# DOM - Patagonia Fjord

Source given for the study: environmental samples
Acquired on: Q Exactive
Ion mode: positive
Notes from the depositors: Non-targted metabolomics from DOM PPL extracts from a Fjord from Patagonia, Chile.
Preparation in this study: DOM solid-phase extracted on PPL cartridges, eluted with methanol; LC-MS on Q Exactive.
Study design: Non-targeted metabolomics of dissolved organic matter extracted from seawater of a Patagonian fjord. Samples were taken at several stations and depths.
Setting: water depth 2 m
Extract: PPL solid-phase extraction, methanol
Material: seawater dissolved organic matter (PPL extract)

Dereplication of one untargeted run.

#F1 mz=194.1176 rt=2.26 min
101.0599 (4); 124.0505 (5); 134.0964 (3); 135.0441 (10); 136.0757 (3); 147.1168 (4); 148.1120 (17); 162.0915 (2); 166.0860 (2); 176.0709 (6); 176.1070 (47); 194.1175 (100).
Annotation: Ion formula C11H16NO2+; adduct and structure open.
Annotated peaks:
m/z 194.1175 C11H16NO2+ (precursor)
m/z 176.1070 C11H14NO+
m/z 166.0860 C9H12NO2+
m/z 162.0915 C10H12NO+
m/z 148.1120 C10H14N+
m/z 136.0757 C8H10NO+
m/z 135.0441 C8H7O2+
m/z 134.0964 C9H12N+
m/z 101.0599 C5H9O2+

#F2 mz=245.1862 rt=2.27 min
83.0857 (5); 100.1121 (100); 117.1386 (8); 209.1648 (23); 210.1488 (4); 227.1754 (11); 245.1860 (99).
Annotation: Ion C12H25N2O3+, likely [M+H]+ of C12H24N2O3; structure open.
Structure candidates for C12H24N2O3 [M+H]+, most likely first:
6-(6-aminohexylamino)-6-oxohexanoic acid, NCCCCCCNC(=O)CCCCC(=O)O (in silico) 0.22
something else 0.78
Annotated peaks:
m/z 245.1860 C12H25N2O3+ (precursor)
m/z 227.1754 C12H23N2O2+
m/z 210.1488 C12H20NO2+
m/z 209.1648 C12H21N2O+
m/z 117.1386 C6H17N2+
m/z 100.1121 C6H14N+
m/z 83.0857 C6H11+

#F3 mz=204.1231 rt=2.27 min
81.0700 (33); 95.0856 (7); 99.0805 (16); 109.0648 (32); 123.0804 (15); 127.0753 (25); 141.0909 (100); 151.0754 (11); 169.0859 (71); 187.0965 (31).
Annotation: Ion C9H18NO4+, likely [M+NH4]+ of C9H14O4; structure open.
Structure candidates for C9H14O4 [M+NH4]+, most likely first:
3-(2,2-dimethyl-5-oxooxolan-3-yl)propanoic acid, CC1(C)OC(=O)CC1CCC(=O)O 0.06
3-hydroxy-5,5-dimethyl-3-(2-oxopropyl)oxolan-2-one, CC(=O)CC1(O)CC(C)(C)OC1=O 0.04
something else 0.90
Annotated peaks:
m/z 187.0965 C9H15O4+
m/z 169.0859 C9H13O3+
m/z 151.0754 C9H11O2+
m/z 141.0909 C8H13O2+
m/z 127.0753 C7H11O2+
m/z 109.0648 C7H9O+
m/z 99.0805 C6H11O+
m/z 95.0856 C7H11+
m/z 81.0700 C6H9+

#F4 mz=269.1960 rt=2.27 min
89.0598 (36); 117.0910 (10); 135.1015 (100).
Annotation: Ion formula C12H29O6+; adduct and structure open.
Annotated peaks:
m/z 135.1015 C6H15O3+
m/z 117.0910 C6H13O2+
m/z 89.0598 C4H9O2+

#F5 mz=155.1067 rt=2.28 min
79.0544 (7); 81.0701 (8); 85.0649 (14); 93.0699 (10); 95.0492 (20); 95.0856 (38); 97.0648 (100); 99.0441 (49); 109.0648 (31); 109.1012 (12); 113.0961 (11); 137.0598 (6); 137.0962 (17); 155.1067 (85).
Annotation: Ion formula C9H15O2+; adduct and structure open.
Annotated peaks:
m/z 155.1067 C9H15O2+ (precursor)
m/z 137.0962 C9H13O+
m/z 113.0961 C7H13O+
m/z 109.1012 C8H13+
m/z 109.0648 C7H9O+
m/z 99.0441 C5H7O2+
m/z 97.0648 C6H9O+
m/z 95.0856 C7H11+
m/z 95.0492 C6H7O+
m/z 93.0699 C7H9+
m/z 85.0649 C5H9O+
m/z 81.0701 C6H9+
m/z 79.0544 C6H7+

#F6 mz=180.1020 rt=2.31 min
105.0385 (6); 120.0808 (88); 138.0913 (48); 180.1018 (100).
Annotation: Ion formula C10H14NO2+; adduct and structure open.
Annotated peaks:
m/z 180.1018 C10H14NO2+ (precursor)
m/z 138.0913 C8H12NO+
m/z 120.0808 C8H10N+

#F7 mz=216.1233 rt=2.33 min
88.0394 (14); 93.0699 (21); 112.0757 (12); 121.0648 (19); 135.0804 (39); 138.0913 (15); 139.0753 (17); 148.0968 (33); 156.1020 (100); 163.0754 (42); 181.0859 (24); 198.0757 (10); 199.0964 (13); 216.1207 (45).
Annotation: Ion formula C10H18NO4+; adduct and structure open.
Annotated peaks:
m/z 216.1207 C10H18NO4+ (precursor)
m/z 199.0964 C10H15O4+
m/z 181.0859 C10H13O3+
m/z 163.0754 C10H11O2+
m/z 156.1020 C8H14NO2+
m/z 148.0968 C6H14NO3+
m/z 139.0753 C8H11O2+
m/z 138.0913 C8H12NO+
m/z 121.0648 C8H9O+
m/z 112.0757 C6H10NO+
m/z 93.0699 C7H9+
m/z 88.0394 C3H6NO2+

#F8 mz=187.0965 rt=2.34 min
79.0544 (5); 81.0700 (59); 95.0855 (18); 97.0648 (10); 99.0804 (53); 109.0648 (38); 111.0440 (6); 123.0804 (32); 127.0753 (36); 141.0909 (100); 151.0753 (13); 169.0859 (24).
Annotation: Ion formula C9H15O4+; adduct and structure open.
Annotated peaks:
m/z 169.0859 C9H13O3+
m/z 151.0753 C9H11O2+
m/z 141.0909 C8H13O2+
m/z 127.0753 C7H11O2+
m/z 111.0440 C6H7O2+
m/z 109.0648 C7H9O+
m/z 99.0804 C6H11O+
m/z 97.0648 C6H9O+
m/z 95.0855 C7H11+
m/z 81.0700 C6H9+
m/z 79.0544 C6H7+

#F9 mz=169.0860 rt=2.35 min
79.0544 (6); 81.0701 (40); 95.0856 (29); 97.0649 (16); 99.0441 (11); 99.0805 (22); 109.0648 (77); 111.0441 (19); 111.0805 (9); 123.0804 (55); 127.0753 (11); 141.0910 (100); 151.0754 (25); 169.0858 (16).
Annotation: Ion formula C9H13O3+; adduct and structure open.
Annotated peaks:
m/z 169.0858 C9H13O3+ (precursor)
m/z 151.0754 C9H11O2+
m/z 141.0910 C8H13O2+
m/z 127.0753 C7H11O2+
m/z 111.0805 C7H11O+
m/z 111.0441 C6H7O2+
m/z 109.0648 C7H9O+
m/z 99.0805 C6H11O+
m/z 99.0441 C5H7O2+
m/z 97.0649 C6H9O+
m/z 95.0856 C7H11+
m/z 81.0701 C6H9+
m/z 79.0544 C6H7+

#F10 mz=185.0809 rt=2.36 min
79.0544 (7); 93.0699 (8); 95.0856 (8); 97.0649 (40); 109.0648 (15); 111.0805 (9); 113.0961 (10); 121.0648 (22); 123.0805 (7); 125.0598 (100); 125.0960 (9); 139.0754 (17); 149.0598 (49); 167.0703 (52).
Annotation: Ion C9H13O4+, likely [M+H]+ of C9H12O4; structure open.
Annotated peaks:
m/z 167.0703 C9H11O3+
m/z 149.0598 C9H9O2+
m/z 139.0754 C8H11O2+
m/z 125.0598 C7H9O2+
m/z 121.0648 C8H9O+
m/z 113.0961 C7H13O+
m/z 111.0805 C7H11O+
m/z 109.0648 C7H9O+
m/z 97.0649 C6H9O+
m/z 95.0856 C7H11+
m/z 93.0699 C7H9+
m/z 79.0544 C6H7+

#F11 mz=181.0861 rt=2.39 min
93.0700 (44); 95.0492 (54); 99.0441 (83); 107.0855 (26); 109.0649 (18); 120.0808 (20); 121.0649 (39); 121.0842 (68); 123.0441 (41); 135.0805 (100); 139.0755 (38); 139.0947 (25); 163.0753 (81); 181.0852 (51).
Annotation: The ion is best explained as C10H13O3+. Co-elutes with F7, which gives this ion as a fragment: possibly formed in the source.
Annotated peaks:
m/z 181.0852 C10H13O3+ (precursor)
m/z 163.0753 C10H11O2+
m/z 139.0755 C8H11O2+
m/z 123.0441 C7H7O2+
m/z 121.0649 C8H9O+
m/z 109.0649 C7H9O+
m/z 107.0855 C8H11+
m/z 99.0441 C5H7O2+
m/z 95.0492 C6H7O+
m/z 93.0700 C7H9+

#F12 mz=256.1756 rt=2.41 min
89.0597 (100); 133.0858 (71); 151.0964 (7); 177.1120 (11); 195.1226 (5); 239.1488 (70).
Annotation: C10H22O6, seen as [M+NH4]+; assigned to pentaethylene glycol, OCCOCCOCCOCCOCCO.
Structure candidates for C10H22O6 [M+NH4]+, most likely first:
pentaethylene glycol, OCCOCCOCCOCCOCCO 0.91
something else 0.09
Annotated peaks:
m/z 239.1488 C10H23O6+
m/z 195.1226 C8H19O5+ (piece *OCCOCCOCCOCCO)
m/z 177.1120 C8H17O4+ (piece *CCOCCOCCOCCO)
m/z 151.0964 C6H15O4+ (piece *OCCOCCOCCO)
m/z 89.0597 C4H9O2+ (piece *CCOCCO)

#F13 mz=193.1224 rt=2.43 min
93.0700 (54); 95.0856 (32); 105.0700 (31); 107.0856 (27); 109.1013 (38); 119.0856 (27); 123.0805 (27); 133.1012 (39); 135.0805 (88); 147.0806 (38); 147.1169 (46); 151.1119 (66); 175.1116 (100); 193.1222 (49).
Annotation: Ion formula C12H17O2+; adduct and structure open.
Annotated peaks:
m/z 193.1222 C12H17O2+ (precursor)
m/z 175.1116 C12H15O+
m/z 151.1119 C10H15O+
m/z 147.1169 C11H15+
m/z 147.0806 C10H11O+
m/z 119.0856 C9H11+
m/z 109.1013 C8H13+
m/z 107.0856 C8H11+
m/z 105.0700 C8H9+
m/z 95.0856 C7H11+
m/z 93.0700 C7H9+

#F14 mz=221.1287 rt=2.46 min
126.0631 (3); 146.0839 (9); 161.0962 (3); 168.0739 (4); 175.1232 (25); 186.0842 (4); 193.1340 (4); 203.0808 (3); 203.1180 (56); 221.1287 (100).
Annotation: Ion C12H17N2O2+, likely [M+H]+ of C12H16N2O2; structure open.
Annotated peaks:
m/z 221.1287 C12H17N2O2+ (precursor)
m/z 203.1180 C12H15N2O+
m/z 193.1340 C11H17N2O+
m/z 175.1232 C11H15N2+
m/z 161.0962 C11H13O+
m/z 146.0839 C9H10N2+•

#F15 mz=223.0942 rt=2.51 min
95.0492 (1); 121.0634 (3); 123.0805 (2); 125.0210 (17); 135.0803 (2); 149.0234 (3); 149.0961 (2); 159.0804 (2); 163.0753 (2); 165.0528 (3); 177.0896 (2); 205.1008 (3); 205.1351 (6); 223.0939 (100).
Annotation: Ion C10H16NaO4+, likely [M+Na]+ of C10H16O4; structure open.
Annotated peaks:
m/z 223.0939 C10H16NaO4+ (precursor)
m/z 177.0896 C9H14NaO2+
m/z 165.0528 C7H10NaO3+
m/z 163.0753 C10H11O2+
m/z 125.0210 C4H6NaO3+
m/z 95.0492 C6H7O+

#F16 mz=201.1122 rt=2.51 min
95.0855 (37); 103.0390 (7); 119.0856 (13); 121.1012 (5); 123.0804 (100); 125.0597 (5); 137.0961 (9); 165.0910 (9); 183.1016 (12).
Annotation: Ion formula C10H17O4+; adduct and structure open.
Annotated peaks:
m/z 183.1016 C10H15O3+
m/z 165.0910 C10H13O2+
m/z 137.0961 C9H13O+
m/z 125.0597 C7H9O2+
m/z 119.0856 C9H11+
m/z 103.0390 C4H7O3+
m/z 95.0855 C7H11+

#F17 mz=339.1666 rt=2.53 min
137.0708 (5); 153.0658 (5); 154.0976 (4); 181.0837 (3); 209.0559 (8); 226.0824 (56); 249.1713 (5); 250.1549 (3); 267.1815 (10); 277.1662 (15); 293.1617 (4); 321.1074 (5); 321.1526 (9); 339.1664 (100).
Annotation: Best ion formula, uncertain: C15H23N4O5+.
Annotated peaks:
m/z 339.1664 C15H23N4O5+ (precursor)
m/z 293.1617 C14H21N4O3+
m/z 277.1662 C14H21N4O2+
m/z 267.1815 C13H23N4O2+
m/z 250.1549 C13H20N3O2+
m/z 249.1713 C13H21N4O+
m/z 226.0824 C9H12N3O4+
m/z 209.0559 C9H9N2O4+
m/z 154.0976 C7H12N3O+
m/z 153.0658 C7H9N2O2+
m/z 137.0708 C7H9N2O+

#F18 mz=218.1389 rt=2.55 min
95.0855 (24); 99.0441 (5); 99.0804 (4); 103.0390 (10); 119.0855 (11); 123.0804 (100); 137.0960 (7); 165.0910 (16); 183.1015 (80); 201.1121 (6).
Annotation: Ion formula C10H20NO4+; adduct and structure open.
Annotated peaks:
m/z 201.1121 C10H17O4+
m/z 183.1015 C10H15O3+
m/z 165.0910 C10H13O2+
m/z 137.0960 C9H13O+
m/z 119.0855 C9H11+
m/z 103.0390 C4H7O3+
m/z 99.0804 C6H11O+
m/z 99.0441 C5H7O2+
m/z 95.0855 C7H11+

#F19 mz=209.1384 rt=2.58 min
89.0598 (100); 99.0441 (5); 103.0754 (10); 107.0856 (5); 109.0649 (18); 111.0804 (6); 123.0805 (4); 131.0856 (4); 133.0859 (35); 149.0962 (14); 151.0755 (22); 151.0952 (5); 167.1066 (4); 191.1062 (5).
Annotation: Ion C9H21O5+, likely [M+H]+ of C9H20O5; structure open.
Annotated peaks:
m/z 111.0804 C7H11O+
m/z 109.0649 C7H9O+
m/z 107.0856 C8H11+
m/z 103.0754 C5H11O2+
m/z 99.0441 C5H7O2+
m/z 89.0598 C4H9O2+

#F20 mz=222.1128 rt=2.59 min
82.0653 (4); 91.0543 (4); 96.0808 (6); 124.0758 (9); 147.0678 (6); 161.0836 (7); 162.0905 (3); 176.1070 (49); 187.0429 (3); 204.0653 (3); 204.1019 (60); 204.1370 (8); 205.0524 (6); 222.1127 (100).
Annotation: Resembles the [M+H]+ spectrum of 5-Methylmellein (Cc1ccc(O)c2c1CC(C)OC2=O, m/z 193.0859); the precursor differs by +CH3N. Formula C12H15NO3, [M+H]+. The formula is firmer than the structure.
Annotated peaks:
m/z 222.1127 C12H16NO3+ (precursor)
m/z 204.1019 C12H14NO2+
m/z 176.1070 C11H14NO+
m/z 161.0836 C10H11NO+•
m/z 91.0543 C7H7+

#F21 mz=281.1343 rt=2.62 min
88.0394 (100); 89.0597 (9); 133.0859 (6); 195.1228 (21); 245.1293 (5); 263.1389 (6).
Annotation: Ion C10H21N2O7+, likely [M+H]+ of C10H20N2O7; structure open.
Structure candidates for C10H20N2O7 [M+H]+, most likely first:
2-[2-[2-(2-carbamoyloxyethoxy)ethoxy]ethoxy]ethyl carbamate, NC(=O)OCCOCCOCCOCCOC(N)=O 0.35
NC(=O)NC(=O)OCCOCCOCCOCCO (in silico) 0.12
something else 0.53
Annotated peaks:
m/z 195.1228 C8H19O5+
m/z 89.0597 C4H9O2+
m/z 88.0394 C3H6NO2+

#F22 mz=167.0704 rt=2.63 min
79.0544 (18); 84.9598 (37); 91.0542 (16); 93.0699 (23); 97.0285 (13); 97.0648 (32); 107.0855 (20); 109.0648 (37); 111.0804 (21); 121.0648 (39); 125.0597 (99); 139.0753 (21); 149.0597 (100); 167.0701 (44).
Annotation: Ion formula C9H11O3+; adduct and structure open.
Annotated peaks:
m/z 167.0701 C9H11O3+ (precursor)
m/z 149.0597 C9H9O2+
m/z 139.0753 C8H11O2+
m/z 125.0597 C7H9O2+
m/z 121.0648 C8H9O+
m/z 111.0804 C7H11O+
m/z 109.0648 C7H9O+
m/z 97.0648 C6H9O+
m/z 97.0285 C5H5O2+
m/z 93.0699 C7H9+
m/z 91.0542 C7H7+
m/z 79.0544 C6H7+

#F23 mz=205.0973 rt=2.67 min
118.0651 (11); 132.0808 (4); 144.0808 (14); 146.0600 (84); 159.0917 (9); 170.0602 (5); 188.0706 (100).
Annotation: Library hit: Tryptophan; C11H12N2O2; [M+H]+; NC(Cc1c[nH]c2ccccc12)C(=O)O. Ambiguous: O=C(O)CNCc1c[nH]c2ccccc12 fits too.
Annotated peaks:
m/z 188.0706 C11H10NO2+
m/z 170.0602 C11H8NO+
m/z 159.0917 C10H11N2+
m/z 146.0600 C9H8NO+
m/z 144.0808 C10H10N+
m/z 132.0808 C9H10N+
m/z 118.0651 C8H8N+

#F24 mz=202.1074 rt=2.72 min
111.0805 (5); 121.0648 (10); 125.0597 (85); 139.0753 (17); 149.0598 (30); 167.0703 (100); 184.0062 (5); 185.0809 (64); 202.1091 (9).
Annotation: Ion formula C9H16NO4+; adduct and structure open.
Annotated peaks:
m/z 202.1091 C9H16NO4+ (precursor)
m/z 185.0809 C9H13O4+
m/z 167.0703 C9H11O3+
m/z 149.0598 C9H9O2+
m/z 139.0753 C8H11O2+
m/z 125.0597 C7H9O2+
m/z 121.0648 C8H9O+
m/z 111.0805 C7H11O+

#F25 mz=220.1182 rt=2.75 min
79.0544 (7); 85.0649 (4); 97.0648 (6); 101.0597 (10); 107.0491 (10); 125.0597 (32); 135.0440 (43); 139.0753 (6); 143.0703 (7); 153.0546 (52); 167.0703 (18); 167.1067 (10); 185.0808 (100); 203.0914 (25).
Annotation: Ion C9H18NO5+, likely [M+NH4]+ of C9H14O5; structure open.
Annotated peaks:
m/z 203.0914 C9H15O5+
m/z 185.0808 C9H13O4+
m/z 167.0703 C9H11O3+
m/z 153.0546 C8H9O3+
m/z 143.0703 C7H11O3+
m/z 139.0753 C8H11O2+
m/z 135.0440 C8H7O2+
m/z 125.0597 C7H9O2+
m/z 107.0491 C7H7O+
m/z 101.0597 C5H9O2+
m/z 97.0648 C6H9O+
m/z 85.0649 C5H9O+
m/z 79.0544 C6H7+

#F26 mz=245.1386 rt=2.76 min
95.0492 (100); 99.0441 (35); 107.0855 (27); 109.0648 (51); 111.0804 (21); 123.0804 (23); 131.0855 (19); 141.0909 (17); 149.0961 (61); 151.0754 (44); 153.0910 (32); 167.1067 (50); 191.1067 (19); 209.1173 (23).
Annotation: Ion C12H21O5+, likely [M+H]+ of C12H20O5; structure open.
Annotated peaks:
m/z 209.1173 C12H17O3+
m/z 191.1067 C12H15O2+
m/z 167.1067 C10H15O2+
m/z 153.0910 C9H13O2+
m/z 151.0754 C9H11O2+
m/z 141.0909 C8H13O2+
m/z 131.0855 C10H11+
m/z 111.0804 C7H11O+
m/z 109.0648 C7H9O+
m/z 107.0855 C8H11+
m/z 99.0441 C5H7O2+
m/z 95.0492 C6H7O+

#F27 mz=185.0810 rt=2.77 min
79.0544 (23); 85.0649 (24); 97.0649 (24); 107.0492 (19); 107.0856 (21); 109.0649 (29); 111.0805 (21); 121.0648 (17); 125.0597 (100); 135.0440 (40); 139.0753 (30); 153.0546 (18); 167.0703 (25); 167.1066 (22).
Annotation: Ion formula C9H13O4+; adduct and structure open.
Annotated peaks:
m/z 167.0703 C9H11O3+
m/z 153.0546 C8H9O3+
m/z 139.0753 C8H11O2+
m/z 135.0440 C8H7O2+
m/z 125.0597 C7H9O2+
m/z 121.0648 C8H9O+
m/z 111.0805 C7H11O+
m/z 109.0649 C7H9O+
m/z 107.0856 C8H11+
m/z 107.0492 C7H7O+
m/z 97.0649 C6H9O+
m/z 85.0649 C5H9O+
m/z 79.0544 C6H7+

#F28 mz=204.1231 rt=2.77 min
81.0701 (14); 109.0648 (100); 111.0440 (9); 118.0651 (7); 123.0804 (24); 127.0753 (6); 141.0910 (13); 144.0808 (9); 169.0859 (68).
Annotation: Ion formula C9H18NO4+; adduct and structure open.
Annotated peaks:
m/z 169.0859 C9H13O3+
m/z 141.0910 C8H13O2+
m/z 127.0753 C7H11O2+
m/z 111.0440 C6H7O2+
m/z 109.0648 C7H9O+
m/z 81.0701 C6H9+

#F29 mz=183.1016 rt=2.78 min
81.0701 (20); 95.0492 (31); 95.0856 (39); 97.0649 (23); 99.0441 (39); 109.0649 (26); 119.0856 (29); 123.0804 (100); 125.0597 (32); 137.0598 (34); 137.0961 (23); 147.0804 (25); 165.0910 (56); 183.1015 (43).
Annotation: Ion formula C10H15O3+; adduct and structure open.
Annotated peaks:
m/z 183.1015 C10H15O3+ (precursor)
m/z 165.0910 C10H13O2+
m/z 147.0804 C10H11O+
m/z 137.0961 C9H13O+
m/z 137.0598 C8H9O2+
m/z 125.0597 C7H9O2+
m/z 119.0856 C9H11+
m/z 109.0649 C7H9O+
m/z 99.0441 C5H7O2+
m/z 97.0649 C6H9O+
m/z 95.0856 C7H11+
m/z 95.0492 C6H7O+
m/z 81.0701 C6H9+

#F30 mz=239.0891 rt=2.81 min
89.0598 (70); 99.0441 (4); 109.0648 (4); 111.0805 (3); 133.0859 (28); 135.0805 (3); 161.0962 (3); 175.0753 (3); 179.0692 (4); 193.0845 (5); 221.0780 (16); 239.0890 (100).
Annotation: Ion C10H16NaO5+, likely [M+Na]+ of C10H16O5; structure open.
Annotated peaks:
m/z 239.0890 C10H16NaO5+ (precursor)
m/z 221.0780 C10H14NaO4+
m/z 193.0845 C9H14NaO3+
m/z 111.0805 C7H11O+
m/z 109.0648 C7H9O+
m/z 99.0441 C5H7O2+
m/z 89.0598 C4H9O2+

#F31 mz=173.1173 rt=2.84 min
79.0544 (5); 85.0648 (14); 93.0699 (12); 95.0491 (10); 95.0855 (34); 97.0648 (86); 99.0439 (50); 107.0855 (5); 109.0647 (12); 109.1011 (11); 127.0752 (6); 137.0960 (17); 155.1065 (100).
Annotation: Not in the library, but it fragments like gamma-Decalactone (CCCCCCC1CCC(=O)O1) offset by +1.9793 = +O -CH2. Ion C9H17O3+, neutral C9H16O3. Treat the relationship as a lead only.
Annotated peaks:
m/z 155.1065 C9H15O2+
m/z 137.0960 C9H13O+
m/z 127.0752 C7H11O2+
m/z 109.1011 C8H13+
m/z 109.0647 C7H9O+
m/z 107.0855 C8H11+
m/z 99.0439 C5H7O2+
m/z 97.0648 C6H9O+
m/z 95.0855 C7H11+
m/z 95.0491 C6H7O+
m/z 93.0699 C7H9+
m/z 85.0648 C5H9O+
m/z 79.0544 C6H7+

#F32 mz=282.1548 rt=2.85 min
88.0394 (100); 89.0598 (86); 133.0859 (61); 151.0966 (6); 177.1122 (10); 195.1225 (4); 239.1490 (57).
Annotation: Ion formula C11H24NO7+; adduct and structure open.
Annotated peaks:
m/z 239.1490 C10H23O6+
m/z 195.1225 C8H19O5+
m/z 177.1122 C8H17O4+
m/z 151.0966 C6H15O4+
m/z 89.0598 C4H9O2+
m/z 88.0394 C3H6NO2+

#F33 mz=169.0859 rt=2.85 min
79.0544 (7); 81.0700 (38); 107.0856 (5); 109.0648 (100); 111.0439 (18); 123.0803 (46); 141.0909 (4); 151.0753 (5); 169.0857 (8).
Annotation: Ion formula C9H13O3+; adduct and structure open.
Annotated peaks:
m/z 169.0857 C9H13O3+ (precursor)
m/z 151.0753 C9H11O2+
m/z 141.0909 C8H13O2+
m/z 111.0439 C6H7O2+
m/z 109.0648 C7H9O+
m/z 107.0856 C8H11+
m/z 81.0700 C6H9+
m/z 79.0544 C6H7+
